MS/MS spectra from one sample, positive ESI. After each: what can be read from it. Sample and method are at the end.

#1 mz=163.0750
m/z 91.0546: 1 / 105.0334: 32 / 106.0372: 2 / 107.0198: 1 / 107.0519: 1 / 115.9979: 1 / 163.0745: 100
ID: Ion formula C10H11O2+; adduct and structure open. (p = 1.00). tR 4.1 min.
Ranked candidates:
- 38% Allyl benzoate, C=CCOC(=O)c1ccccc1 as [M+H]+
- 11% Benzoylacetone, CC(=O)CC(=O)c1ccccc1 as [M+H]+
- 6% 3-hydroxypropyl benzoate, O=C(OCCCO)c1ccccc1 as [M+H-H2O]+
- 45% not listed
Peak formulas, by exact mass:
- 105.0334 C7H5O+
- 163.0745 C10H11O2+ precursor

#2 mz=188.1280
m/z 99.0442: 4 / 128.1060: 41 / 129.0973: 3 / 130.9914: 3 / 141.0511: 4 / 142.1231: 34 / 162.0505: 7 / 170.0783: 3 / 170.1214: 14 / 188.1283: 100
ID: Likely formula C9H17NO3 ([M+H]+, ion C9H18NO3+). (p = 0.95). tR 1.9 min.
Peak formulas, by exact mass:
- 99.0442 C5H7O2+
- 128.1060 C7H14NO+
- 142.1231 C8H16NO+
- 188.1283 C9H18NO3+ precursor

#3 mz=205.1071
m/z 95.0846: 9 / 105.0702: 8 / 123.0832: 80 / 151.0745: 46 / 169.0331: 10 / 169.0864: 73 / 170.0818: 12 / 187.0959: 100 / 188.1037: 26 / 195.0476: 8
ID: Likely formula C9H16O5 ([M+H]+, ion C9H17O5+). (p = 0.94). tR 2.0 min.
Peak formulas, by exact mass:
- 95.0846 C7H11+
- 105.0702 C8H9+
- 151.0745 C9H11O2+
- 169.0864 C9H13O3+
- 187.0959 C9H15O4+

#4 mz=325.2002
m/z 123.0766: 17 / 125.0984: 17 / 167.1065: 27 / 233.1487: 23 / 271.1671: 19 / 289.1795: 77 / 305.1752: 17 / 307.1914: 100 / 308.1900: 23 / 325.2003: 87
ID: Ion formula C18H29O5+; adduct and structure open. (p = 0.94). tR 4.6 min.
Peak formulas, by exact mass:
- 167.1065 C10H15O2+
- 271.1671 C18H23O2+
- 289.1795 C18H25O3+
- 307.1914 C18H27O4+
- 325.2003 C18H29O5+ precursor

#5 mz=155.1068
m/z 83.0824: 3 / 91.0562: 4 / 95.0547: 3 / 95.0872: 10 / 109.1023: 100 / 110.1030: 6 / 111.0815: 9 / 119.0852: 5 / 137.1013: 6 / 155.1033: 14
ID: Likely formula C9H14O2 ([M+H]+, ion C9H15O2+). (p = 0.94). tR 4.2 min.
Ranked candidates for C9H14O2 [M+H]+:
- 43% 2-nonen-4-olide, CCCCCC1C=CC(=O)O1
- 5% 2-butan-2-yl-2,3-dihydropyran-6-one, CCC(C)C1CC=CC(=O)O1
- 3% 2-butyl-3-methyl-2H-furan-5-one, CCCCC1OC(=O)C=C1C
- 49% not listed
Peak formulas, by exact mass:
- 95.0872 C7H11+
- 109.1023 C8H13+
- 111.0815 C7H11O+
- 119.0852 C9H11+

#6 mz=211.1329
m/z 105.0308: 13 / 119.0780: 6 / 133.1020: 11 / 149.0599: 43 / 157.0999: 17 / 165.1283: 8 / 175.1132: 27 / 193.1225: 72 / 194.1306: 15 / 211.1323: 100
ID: Likely formula C12H18O3 ([M+H]+, ion C12H19O3+). (p = 0.82). tR 4.3 min.
Peak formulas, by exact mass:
- 133.1020 C10H13+
- 149.0599 C9H9O2+
- 157.0999 C12H13+
- 165.1283 C11H17O+
- 175.1132 C12H15O+
- 193.1225 C12H17O2+
- 211.1323 C12H19O3+ precursor

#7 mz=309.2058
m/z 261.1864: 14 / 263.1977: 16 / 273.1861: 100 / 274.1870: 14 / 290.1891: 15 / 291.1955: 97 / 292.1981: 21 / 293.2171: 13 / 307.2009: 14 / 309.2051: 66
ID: Ion formula C18H29O4+; adduct and structure open. (p = 0.98). tR 3.8 min.
Peak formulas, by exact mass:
- 261.1864 C17H25O2+
- 273.1861 C18H25O2+
- 291.1955 C18H27O3+

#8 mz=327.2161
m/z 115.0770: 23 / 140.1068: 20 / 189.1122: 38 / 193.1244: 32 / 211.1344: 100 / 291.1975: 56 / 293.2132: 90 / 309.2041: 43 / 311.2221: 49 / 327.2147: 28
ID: Best ion formula, uncertain: C18H31O5+. (p = 0.88). tR 4.4 min.
Peak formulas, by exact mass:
- 115.0770 C6H11O2+
- 189.1122 C9H17O4+
- 193.1244 C12H17O2+
- 211.1344 C12H19O3+
- 291.1975 C18H27O3+
- 309.2041 C18H29O4+
- 327.2147 C18H31O5+ precursor

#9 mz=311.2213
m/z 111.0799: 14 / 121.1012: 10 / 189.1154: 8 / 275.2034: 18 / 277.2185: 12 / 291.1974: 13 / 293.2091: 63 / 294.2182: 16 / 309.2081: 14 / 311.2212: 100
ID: Best ion formula, uncertain: C18H31O4+. (p = 0.86). tR 4.1 min.
Peak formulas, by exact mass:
- 111.0799 C7H11O+
- 121.1012 C9H13+
- 275.2034 C18H27O2+
- 293.2091 C18H29O3+
- 311.2212 C18H31O4+ precursor

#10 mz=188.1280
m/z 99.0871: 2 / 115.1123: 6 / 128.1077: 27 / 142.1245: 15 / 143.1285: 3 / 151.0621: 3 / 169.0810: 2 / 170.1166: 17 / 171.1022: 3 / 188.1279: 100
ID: Likely formula C9H17NO3 ([M+H]+, ion C9H18NO3+). (p = 0.94). tR 1.9 min.
Peak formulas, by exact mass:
- 115.1123 C7H15O+
- 128.1077 C7H14NO+
- 170.1166 C9H16NO2+
- 171.1022 C9H15O3+
- 188.1279 C9H18NO3+ precursor

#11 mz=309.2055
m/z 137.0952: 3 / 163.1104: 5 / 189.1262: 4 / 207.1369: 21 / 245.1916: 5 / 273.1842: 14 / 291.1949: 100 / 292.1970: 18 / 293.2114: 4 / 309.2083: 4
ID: Likely formula C18H28O4 ([M+H]+, ion C18H29O4+). (p = 0.71). tR 5.2 min.
Peak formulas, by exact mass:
- 163.1104 C11H15O+
- 189.1262 C13H17O+
- 207.1369 C13H19O2+
- 245.1916 C17H25O+
- 273.1842 C18H25O2+
- 291.1949 C18H27O3+
- 309.2083 C18H29O4+ precursor

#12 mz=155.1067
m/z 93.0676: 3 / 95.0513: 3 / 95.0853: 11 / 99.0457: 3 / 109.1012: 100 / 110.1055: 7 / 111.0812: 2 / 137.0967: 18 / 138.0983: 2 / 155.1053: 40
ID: Likely formula C9H14O2 ([M+H]+, ion C9H15O2+). (p = 0.98). tR 4.3 min.
Ranked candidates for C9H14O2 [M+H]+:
- 43% 2-nonen-4-olide, CCCCCC1C=CC(=O)O1
- 5% 2-butan-2-yl-2,3-dihydropyran-6-one, CCC(C)C1CC=CC(=O)O1
- 3% 2-butyl-3-methyl-2H-furan-5-one, CCCCC1OC(=O)C=C1C
- 49% not listed
Peak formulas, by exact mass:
- 95.0853 C7H11+
- 109.1012 C8H13+
- 137.0967 C9H13O+
- 155.1053 C9H15O2+ precursor

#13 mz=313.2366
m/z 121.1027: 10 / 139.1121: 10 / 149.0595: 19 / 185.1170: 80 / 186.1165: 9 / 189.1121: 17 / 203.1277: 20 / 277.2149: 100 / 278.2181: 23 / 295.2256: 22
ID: Ion formula C18H33O4+; adduct and structure open. (p = 0.99). tR 5.1 min.
Peak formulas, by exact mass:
- 121.1027 C9H13+
- 139.1121 C9H15O+
- 149.0595 C9H9O2+
- 185.1170 C10H17O3+
- 189.1121 C9H17O4+
- 203.1277 C10H19O4+
- 277.2149 C18H29O2+
- 295.2256 C18H31O3+

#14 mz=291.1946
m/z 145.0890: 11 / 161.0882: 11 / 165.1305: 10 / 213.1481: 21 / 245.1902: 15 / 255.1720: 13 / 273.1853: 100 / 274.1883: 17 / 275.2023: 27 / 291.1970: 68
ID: Ion formula C18H27O3+; adduct and structure open. (p = 0.99). tR 3.8 min.
Ranked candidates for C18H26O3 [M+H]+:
- 19% oxabolone, CC12CCC3C4CCC(=O)C(O)=C4CCC3C1CCC2O
- 81% not listed
Peak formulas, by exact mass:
- 213.1481 C12H21O3+
- 245.1902 C17H25O+
- 255.1720 C18H23O+
- 273.1853 C18H25O2+
- 291.1970 C18H27O3+ precursor

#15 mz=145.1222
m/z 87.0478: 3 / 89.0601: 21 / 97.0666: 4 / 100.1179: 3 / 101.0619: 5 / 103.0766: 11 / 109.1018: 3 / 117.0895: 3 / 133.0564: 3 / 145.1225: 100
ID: Likely formula C8H16O2 ([M+H]+, ion C8H17O2+). (p = 0.92). tR 4.6 min.
Ranked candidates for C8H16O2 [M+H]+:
- 39% octanoate, CCCCCCCC(=O)O
- 17% Methyl heptanoate, CCCCCCC(=O)OC
- 11% Hexyl acetate, CCCCCCOC(C)=O
- 33% not listed
Peak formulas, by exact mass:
- 97.0666 C6H9O+
- 103.0766 C5H11O2+
- 109.1018 C8H13+
- 117.0895 C6H13O2+
- 145.1225 C8H17O2+ precursor

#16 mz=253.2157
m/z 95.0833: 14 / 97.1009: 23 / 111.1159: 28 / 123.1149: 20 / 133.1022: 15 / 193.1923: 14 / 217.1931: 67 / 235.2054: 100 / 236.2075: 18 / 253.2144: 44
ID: Ion formula C16H29O2+; adduct and structure open. (p = 0.99). tR 5.5 min.
Peak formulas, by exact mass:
- 97.1009 C7H13+
- 111.1159 C8H15+
- 133.1022 C10H13+
- 217.1931 C16H25+
- 235.2054 C16H27O+
- 253.2144 C16H29O2+ precursor

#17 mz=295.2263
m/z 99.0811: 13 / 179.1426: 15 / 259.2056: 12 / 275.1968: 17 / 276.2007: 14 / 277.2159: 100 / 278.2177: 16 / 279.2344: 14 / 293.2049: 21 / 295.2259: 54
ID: Ion formula C18H31O3+; adduct and structure open. (p = 1.00). tR 5.2 min.
Peak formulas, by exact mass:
- 99.0811 C6H11O+
- 179.1426 C12H19O+
- 259.2056 C18H27O+
- 277.2159 C18H29O2+
- 295.2259 C18H31O3+ precursor

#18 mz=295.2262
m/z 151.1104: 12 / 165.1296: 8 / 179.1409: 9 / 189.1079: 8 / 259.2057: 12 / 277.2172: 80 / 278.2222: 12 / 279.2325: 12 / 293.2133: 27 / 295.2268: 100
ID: Ion formula C18H31O3+; adduct and structure open. (p = 1.00). tR 5.2 min.
Peak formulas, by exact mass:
- 151.1104 C10H15O+
- 259.2057 C18H27O+
- 277.2172 C18H29O2+
- 295.2268 C18H31O3+ precursor

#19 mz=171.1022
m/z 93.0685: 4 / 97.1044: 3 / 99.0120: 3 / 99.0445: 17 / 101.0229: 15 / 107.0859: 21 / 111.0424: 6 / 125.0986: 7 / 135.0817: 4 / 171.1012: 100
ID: Ion formula C9H15O3+; adduct and structure open. (p = 1.00). tR 4.0 min.
Peak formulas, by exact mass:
- 93.0685 C7H9+
- 99.0445 C5H7O2+
- 101.0229 C4H5O3+
- 107.0859 C8H11+
- 111.0424 C6H7O2+
- 135.0817 C9H11O+
- 171.1012 C9H15O3+ precursor

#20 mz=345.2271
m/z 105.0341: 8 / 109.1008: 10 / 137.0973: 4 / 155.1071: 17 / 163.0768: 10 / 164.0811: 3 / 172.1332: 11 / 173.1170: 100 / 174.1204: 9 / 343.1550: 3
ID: Ion formula C18H33O6+; adduct and structure open. (p = 0.96). tR 3.3 min.
Peak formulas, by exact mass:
- 105.0341 C7H5O+
- 109.1008 C8H13+
- 155.1071 C9H15O2+
- 163.0768 C10H11O2+
- 173.1170 C9H17O3+

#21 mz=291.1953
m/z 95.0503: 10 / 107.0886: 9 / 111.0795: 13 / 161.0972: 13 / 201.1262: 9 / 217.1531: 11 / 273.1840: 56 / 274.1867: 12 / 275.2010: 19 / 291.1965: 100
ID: Ion formula C18H27O3+; adduct and structure open. (p = 0.92). tR 4.6 min.
Peak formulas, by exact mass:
- 95.0503 C6H7O+
- 111.0795 C7H11O+
- 161.0972 C11H13O+
- 201.1262 C14H17O+
- 273.1840 C18H25O2+

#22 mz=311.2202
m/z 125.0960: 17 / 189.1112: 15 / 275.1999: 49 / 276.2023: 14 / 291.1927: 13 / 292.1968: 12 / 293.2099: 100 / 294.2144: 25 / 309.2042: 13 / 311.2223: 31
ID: Ion formula C18H31O4+; adduct and structure open. (p = 0.99). tR 4.8 min.
Peak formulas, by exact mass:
- 125.0960 C8H13O+
- 189.1112 C9H17O4+
- 275.1999 C18H27O2+
- 293.2099 C18H29O3+
- 311.2223 C18H31O4+ precursor

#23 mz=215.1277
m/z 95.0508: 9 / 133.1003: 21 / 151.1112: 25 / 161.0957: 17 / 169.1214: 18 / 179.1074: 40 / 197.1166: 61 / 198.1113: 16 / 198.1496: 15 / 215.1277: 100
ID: Ion formula C11H19O4+; adduct and structure open. (p = 1.00). tR 3.0 min.
Peak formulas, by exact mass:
- 95.0508 C6H7O+
- 133.1003 C10H13+
- 151.1112 C10H15O+
- 161.0957 C11H13O+
- 169.1214 C10H17O2+
- 179.1074 C11H15O2+
- 197.1166 C11H17O3+
- 215.1277 C11H19O4+ precursor

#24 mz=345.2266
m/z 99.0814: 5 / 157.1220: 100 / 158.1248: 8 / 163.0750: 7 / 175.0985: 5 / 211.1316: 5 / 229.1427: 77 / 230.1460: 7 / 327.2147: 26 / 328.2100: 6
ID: Best ion formula, uncertain: C18H33O6+. (p = 0.82). tR 5.6 min.
Peak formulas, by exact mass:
- 99.0814 C6H11O+
- 157.1220 C9H17O2+
- 163.0750 C10H11O2+
- 175.0985 C8H15O4+
- 211.1316 C12H19O3+
- 229.1427 C12H21O4+
- 327.2147 C18H31O5+

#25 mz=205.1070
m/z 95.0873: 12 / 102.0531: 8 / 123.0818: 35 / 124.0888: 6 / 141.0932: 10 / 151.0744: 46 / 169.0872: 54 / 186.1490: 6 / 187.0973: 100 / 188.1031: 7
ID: Likely formula C9H16O5 ([M+H]+, ion C9H17O5+). (p = 0.95). tR 2.2 min.
Peak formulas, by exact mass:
- 95.0873 C7H11+
- 123.0818 C8H11O+
- 151.0744 C9H11O2+
- 169.0872 C9H13O3+
- 187.0973 C9H15O4+

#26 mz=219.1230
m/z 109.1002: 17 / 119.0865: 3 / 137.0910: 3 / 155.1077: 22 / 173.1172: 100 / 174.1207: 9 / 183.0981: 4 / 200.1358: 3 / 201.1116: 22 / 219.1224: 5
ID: Likely formula C10H18O5 ([M+H]+, ion C10H19O5+). (p = 0.98). tR 2.9 min.
Ranked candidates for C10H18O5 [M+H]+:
- 29% 2-Hydroxydecanedioic acid, O=C(O)CCCCCCCC(O)C(=O)O
- 71% not listed
Peak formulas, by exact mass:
- 109.1002 C8H13+
- 155.1077 C9H15O2+
- 173.1172 C9H17O3+
- 201.1116 C10H17O4+
- 219.1224 C10H19O5+ precursor

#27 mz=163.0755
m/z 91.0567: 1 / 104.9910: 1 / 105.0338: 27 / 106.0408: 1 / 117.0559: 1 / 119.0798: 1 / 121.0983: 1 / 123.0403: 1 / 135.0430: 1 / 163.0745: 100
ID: Ion formula C10H11O2+; adduct and structure open. (p = 1.00). tR 3.9 min.
Ranked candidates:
- 38% Allyl benzoate, C=CCOC(=O)c1ccccc1 as [M+H]+
- 11% Benzoylacetone, CC(=O)CC(=O)c1ccccc1 as [M+H]+
- 6% 3-hydroxypropyl benzoate, O=C(OCCCO)c1ccccc1 as [M+H-H2O]+
- 45% not listed
Peak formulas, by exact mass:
- 105.0338 C7H5O+
- 135.0430 C8H7O2+
- 163.0745 C10H11O2+ precursor

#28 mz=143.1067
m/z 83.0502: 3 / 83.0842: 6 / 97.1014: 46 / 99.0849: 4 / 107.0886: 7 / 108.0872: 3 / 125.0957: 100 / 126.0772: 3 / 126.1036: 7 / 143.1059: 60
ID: Ion formula C8H15O2+; adduct and structure open. Likely class: Lactones. (p = 1.00). tR 2.7 min.
Peak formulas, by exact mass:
- 83.0842 C6H11+
- 97.1014 C7H13+
- 125.0957 C8H13O+
- 143.1059 C8H15O2+ precursor

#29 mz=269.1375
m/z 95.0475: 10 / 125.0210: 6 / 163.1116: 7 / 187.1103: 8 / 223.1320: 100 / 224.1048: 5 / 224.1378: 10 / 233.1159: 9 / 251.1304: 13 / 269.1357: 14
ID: Best ion formula, uncertain: C14H21O5+. (p = 0.57). tR 3.8 min.
Peak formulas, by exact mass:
- 95.0475 C6H7O+
- 163.1116 C11H15O+
- 187.1103 C13H15O+
- 223.1320 C13H19O3+
- 233.1159 C14H17O3+
- 251.1304 C14H19O4+
- 269.1357 C14H21O5+ precursor

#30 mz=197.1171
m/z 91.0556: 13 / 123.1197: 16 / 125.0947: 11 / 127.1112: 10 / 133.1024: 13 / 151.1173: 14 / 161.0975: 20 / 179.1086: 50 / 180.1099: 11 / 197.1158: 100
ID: Ion formula C11H17O3+; adduct and structure open. (p = 0.99). tR 2.9 min.
Ranked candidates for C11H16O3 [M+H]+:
- 20% Loliolide, CC1(C)CC(O)CC2(C)OC(=O)C=C12
- 4% 2-(7,7-dimethyl-2-oxo-1-bicyclo[2.2.1]heptanyl)acetic acid, CC1(C)C2CCC1(CC(=O)O)C(=O)C2
- 4% CC1(C)CC(O)CC2(C)OC1=CC2=O
- 72% not listed
Peak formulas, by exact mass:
- 91.0556 C7H7+
- 125.0947 C8H13O+
- 127.1112 C8H15O+
- 133.1024 C10H13+
- 161.0975 C11H13O+
- 179.1086 C11H15O2+
- 197.1158 C11H17O3+ precursor

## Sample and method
Organism: Homo sapiens
Instrument: maXis
Sample metadata: method: reverse phase C18, positive ESI, maXis II; clinical group: deceased; extract: 80% methanol; treatment: decomposition of donor body outdoors; material: skin swab
Project: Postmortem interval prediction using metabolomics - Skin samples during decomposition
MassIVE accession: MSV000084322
